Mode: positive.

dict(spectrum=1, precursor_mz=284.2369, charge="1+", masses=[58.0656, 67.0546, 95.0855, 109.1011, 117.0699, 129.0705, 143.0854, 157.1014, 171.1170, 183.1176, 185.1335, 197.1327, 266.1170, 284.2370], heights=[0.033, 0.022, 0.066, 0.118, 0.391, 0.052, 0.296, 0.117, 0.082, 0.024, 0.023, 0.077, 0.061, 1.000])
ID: Composition C20H30N+; not identified further. RT 5.1 min.
Assigned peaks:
  m/z 58.0656 C3H8N+
  m/z 67.0546 C5H7+
  m/z 95.0855 C7H11+ (loss of C13H19N)
  m/z 109.1011 C8H13+ (loss of C12H17N)
  m/z 117.0699 C9H9+ (loss of C11H21N)
  m/z 129.0705 C10H9+ (loss of C10H21N)
  m/z 143.0854 C11H11+ (loss of C9H19N)
  m/z 157.1014 C12H13+ (loss of C8H17N)
  m/z 171.1170 C13H15+ (loss of C7H15N)
  m/z 183.1176 C14H15+ (loss of C6H15N)
  m/z 185.1335 C14H17+ (loss of C6H13N)
  m/z 197.1327 C15H17+ (loss of C5H13N)
  m/z 284.2370 C20H30N+ precursor

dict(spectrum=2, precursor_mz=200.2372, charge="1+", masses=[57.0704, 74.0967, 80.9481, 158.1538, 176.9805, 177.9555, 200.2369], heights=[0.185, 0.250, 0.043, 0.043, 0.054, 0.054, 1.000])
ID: Composition C13H30N+; not identified further. Likely class: Organonitrogen compounds. RT 5.3 min.
Assigned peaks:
  m/z 57.0704 C4H9+ (loss of C9H21N)
  m/z 74.0967 C4H12N+ (loss of C9H18)
  m/z 200.2369 C13H30N+ precursor

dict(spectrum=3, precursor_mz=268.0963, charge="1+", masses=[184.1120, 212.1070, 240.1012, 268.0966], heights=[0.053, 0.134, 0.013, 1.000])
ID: Composition C16H14NO3+; not identified further. RT 5.4 min.
Assigned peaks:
  m/z 184.1120 C13H14N+ (loss of C3O3)
  m/z 212.1070 C14H14NO+ (loss of C2O2)
  m/z 240.1012 C15H14NO2+ (loss of CO)
  m/z 268.0966 C16H14NO3+ precursor
Candidates, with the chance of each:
  Coumarin 343, O=C(O)c1cc2cc3c4c(c2oc1=O)CCCN4CCC3 as [M+H-H2O]+, p=0.30
  Cc1cc(=O)oc2c1c(=O)n1c3c(cccc23)CCC1 as [M+H]+, p=0.04
  none of these, p=0.66

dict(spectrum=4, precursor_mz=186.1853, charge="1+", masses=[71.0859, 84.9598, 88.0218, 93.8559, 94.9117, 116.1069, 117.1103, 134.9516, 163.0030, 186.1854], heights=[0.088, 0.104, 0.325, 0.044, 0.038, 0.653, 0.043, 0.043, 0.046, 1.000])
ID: Ion C11H24NO+, likely [M+H]+ of C11H23NO; structure open. RT 5.6 min.
Assigned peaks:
  m/z 71.0859 C5H11+ (loss of C6H13NO)
  m/z 116.1069 C6H14NO+ (loss of C5H10)
  m/z 186.1854 C11H24NO+ precursor
Candidates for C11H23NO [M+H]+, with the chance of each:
  CCC(C)CNC(=O)C(C)C(C)C (in silico), p=0.12
  N-[(2S)-2-methylbutyl]hexanamide, CCCCCC(=O)NCC(C)CC, p=0.08
  3-methyl-N-(2-methylbutyl)pentanamide, CCC(C)CNC(=O)CC(C)CC, p=0.08
  N-pentylhexanamide, CCCCCNC(=O)CCCCC, p=0.07
  none of these, p=0.65

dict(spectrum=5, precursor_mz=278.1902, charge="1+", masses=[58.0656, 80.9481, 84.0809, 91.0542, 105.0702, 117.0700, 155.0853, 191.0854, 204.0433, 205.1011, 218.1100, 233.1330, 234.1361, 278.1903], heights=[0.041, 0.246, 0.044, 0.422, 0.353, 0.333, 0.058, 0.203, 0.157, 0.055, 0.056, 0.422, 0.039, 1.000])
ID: Composition C20H24N+; not identified further. Likely class: Dibenzocycloheptenes. RT 5.9 min.
Assigned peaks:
  m/z 58.0656 C3H8N+
  m/z 84.0809 C5H10N+ (loss of C15H14)
  m/z 91.0542 C7H7+ (loss of C13H17N)
  m/z 105.0702 C8H9+ (loss of C12H15N)
  m/z 117.0700 C9H9+ (loss of C11H15N)
  m/z 155.0853 C12H11+ (loss of C8H13N)
  m/z 191.0854 C15H11+ (loss of C5H13N)
  m/z 205.1011 C16H13+ (loss of C4H11N)
  m/z 218.1100 C17H14+•
  m/z 233.1330 C18H17+ (loss of C2H7N)
  m/z 278.1903 C20H24N+ precursor

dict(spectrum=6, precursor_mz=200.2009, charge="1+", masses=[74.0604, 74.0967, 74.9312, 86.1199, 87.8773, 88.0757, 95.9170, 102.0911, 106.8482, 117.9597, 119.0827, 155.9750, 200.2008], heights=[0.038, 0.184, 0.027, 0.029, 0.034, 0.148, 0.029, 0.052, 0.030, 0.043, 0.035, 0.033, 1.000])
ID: Ion C12H26NO+, likely [M+H]+ of C12H25NO; structure open. RT 6.0 min.
Assigned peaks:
  m/z 74.0604 C3H8NO+ (loss of C9H18)
  m/z 74.0967 C4H12N+ (loss of C8H14O)
  m/z 88.0757 C4H10NO+ (loss of C8H16)
  m/z 102.0911 C5H12NO+ (loss of C7H14)
  m/z 200.2008 C12H26NO+ precursor
Candidates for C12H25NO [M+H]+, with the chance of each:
  Dodecanamide, CCCCCCCCCCCC(N)=O, p=0.36
  none of these, p=0.64

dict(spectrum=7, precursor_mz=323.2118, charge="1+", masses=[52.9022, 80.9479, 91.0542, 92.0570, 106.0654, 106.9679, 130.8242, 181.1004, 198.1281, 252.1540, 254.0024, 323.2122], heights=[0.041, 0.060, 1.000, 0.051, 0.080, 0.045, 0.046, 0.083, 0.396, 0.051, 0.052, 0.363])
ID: Ion C21H27N2O+, likely [M+H]+ of C21H26N2O; structure open. RT 6.3 min.
Assigned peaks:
  m/z 91.0542 C7H7+
  m/z 106.0654 C7H8N+
  m/z 181.1004 C14H13+ (loss of C7H14N2O)
  m/z 198.1281 C14H16N+ (loss of C7H11NO)
  m/z 323.2122 C21H27N2O+ precursor
Candidates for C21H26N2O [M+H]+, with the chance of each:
  3-Cyclohexyl-1,1-dibenzylurea, O=C(NC1CCCCC1)N(Cc1ccccc1)Cc1ccccc1, p=0.34
  none of these, p=0.66

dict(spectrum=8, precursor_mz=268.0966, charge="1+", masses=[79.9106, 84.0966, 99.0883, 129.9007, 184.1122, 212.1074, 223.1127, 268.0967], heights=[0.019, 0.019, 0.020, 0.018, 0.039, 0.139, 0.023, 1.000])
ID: Composition C16H14NO3+; not identified further. RT 6.4 min.
Assigned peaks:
  m/z 184.1122 C13H14N+ (loss of C3O3)
  m/z 212.1074 C14H14NO+ (loss of C2O2)
  m/z 268.0967 C16H14NO3+ precursor
Candidates, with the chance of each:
  Coumarin 343, O=C(O)c1cc2cc3c4c(c2oc1=O)CCCN4CCC3 as [M+H-H2O]+, p=0.30
  1-(4-methoxyphenyl)-4-phenylazetidine-2,3-dione, COc1ccc(N2C(=O)C(=O)C2c2ccccc2)cc1 as [M+H]+, p=0.04
  none of these, p=0.66

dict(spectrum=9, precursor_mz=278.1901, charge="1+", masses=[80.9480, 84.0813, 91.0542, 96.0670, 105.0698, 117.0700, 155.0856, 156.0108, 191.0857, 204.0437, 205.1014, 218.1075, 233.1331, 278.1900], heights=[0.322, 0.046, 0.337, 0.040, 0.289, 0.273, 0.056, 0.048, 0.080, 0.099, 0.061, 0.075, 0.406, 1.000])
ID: Composition C20H24N+; not identified further. RT 6.4 min.
Assigned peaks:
  m/z 84.0813 C5H10N+ (loss of C15H14)
  m/z 91.0542 C7H7+ (loss of C13H17N)
  m/z 105.0698 C8H9+ (loss of C12H15N)
  m/z 117.0700 C9H9+ (loss of C11H15N)
  m/z 155.0856 C12H11+ (loss of C8H13N)
  m/z 191.0857 C15H11+ (loss of C5H13N)
  m/z 205.1014 C16H13+ (loss of C4H11N)
  m/z 218.1075 C17H14+•
  m/z 233.1331 C18H17+ (loss of C2H7N)
  m/z 278.1900 C20H24N+ precursor

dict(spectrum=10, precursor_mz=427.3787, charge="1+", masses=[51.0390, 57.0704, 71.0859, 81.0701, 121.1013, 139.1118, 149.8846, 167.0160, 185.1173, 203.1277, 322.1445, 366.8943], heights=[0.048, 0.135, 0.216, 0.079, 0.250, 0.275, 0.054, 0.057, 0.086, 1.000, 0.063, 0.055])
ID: Ion C26H51O4+, likely [M+H]+ of C26H50O4; structure open. RT 9.7 min.
Assigned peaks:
  m/z 57.0704 C4H9+
  m/z 71.0859 C5H11+
  m/z 81.0701 C6H9+
  m/z 121.1013 C9H13+
  m/z 139.1118 C9H15O+
  m/z 185.1173 C10H17O3+
  m/z 203.1277 C10H19O4+
Candidates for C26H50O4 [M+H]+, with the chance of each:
  bis (2ethylhexyl) sebacate, CCCCC(CC)COC(=O)CCCCCCCCC(=O)OCC(CC)CCCC, p=0.30
  Dioctyl sebacate, CCCCCCCCOC(=O)CCCCCCCCC(=O)OCCCCCCCC, p=0.15
  bis(6-methylheptyl) decanedioate, CC(C)CCCCCOC(=O)CCCCCCCCC(=O)OCCCCCC(C)C, p=0.05
  bis(2,2,4-trimethylpentyl) decanedioate, CC(C)CC(C)(C)COC(=O)CCCCCCCCC(=O)OCC(C)(C)CC(C)C, p=0.03
  none of these, p=0.47

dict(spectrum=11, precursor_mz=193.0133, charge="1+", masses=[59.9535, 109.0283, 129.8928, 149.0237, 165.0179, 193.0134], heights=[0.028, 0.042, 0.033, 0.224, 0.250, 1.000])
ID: Ion C9H5O5+, likely [M+H]+ of C9H4O5; structure open. RT 10.2 min.
Assigned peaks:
  m/z 109.0283 C6H5O2+ (loss of C3O3)
  m/z 149.0237 C8H5O3+ (loss of CO2)
  m/z 165.0179 C8H5O4+ (loss of CO)
  m/z 193.0134 C9H5O5+ precursor
Candidates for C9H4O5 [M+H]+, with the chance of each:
  Trimellitic anhydride, O=C(O)c1ccc2c(c1)C(=O)OC2=O, p=0.21
  none of these, p=0.79

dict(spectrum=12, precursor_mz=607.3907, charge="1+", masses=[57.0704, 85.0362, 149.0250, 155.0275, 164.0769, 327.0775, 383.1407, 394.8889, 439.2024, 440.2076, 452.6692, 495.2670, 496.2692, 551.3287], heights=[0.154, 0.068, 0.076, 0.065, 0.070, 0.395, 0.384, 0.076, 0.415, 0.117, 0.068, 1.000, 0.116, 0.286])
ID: Ion C38H56O4P+, likely [M+H]+ of C38H55O4P; structure open. RT 10.5 min.
Assigned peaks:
  m/z 57.0704 C4H9+
  m/z 327.0775 C18H16O4P+
  m/z 383.1407 C22H24O4P+
  m/z 439.2024 C26H32O4P+ (loss of C12H24)
  m/z 495.2670 C30H40O4P+ (loss of C8H16)
  m/z 551.3287 C34H48O4P+ (loss of C4H8)
Candidates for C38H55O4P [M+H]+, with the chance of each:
  CC(C)(C)c1ccc(OP(=O)(Oc2ccc(C(C)(C)C)cc2C(C)(C)C)Oc2ccc(C(C)(C)C)cc2C(C)(C)C)cc1 (in silico), p=0.15
  (2-tert-butylphenyl) bis(2,4-ditert-butylphenyl) phosphate, CC(C)(C)c1ccc(OP(=O)(Oc2ccccc2C(C)(C)C)Oc2ccc(C(C)(C)C)cc2C(C)(C)C)c(C(C)(C)C)c1, p=0.14
  none of these, p=0.71

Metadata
MS platform: Q Exactive
Run type: standard
Material: standard mix
Title: SEED - Saliva Dataset
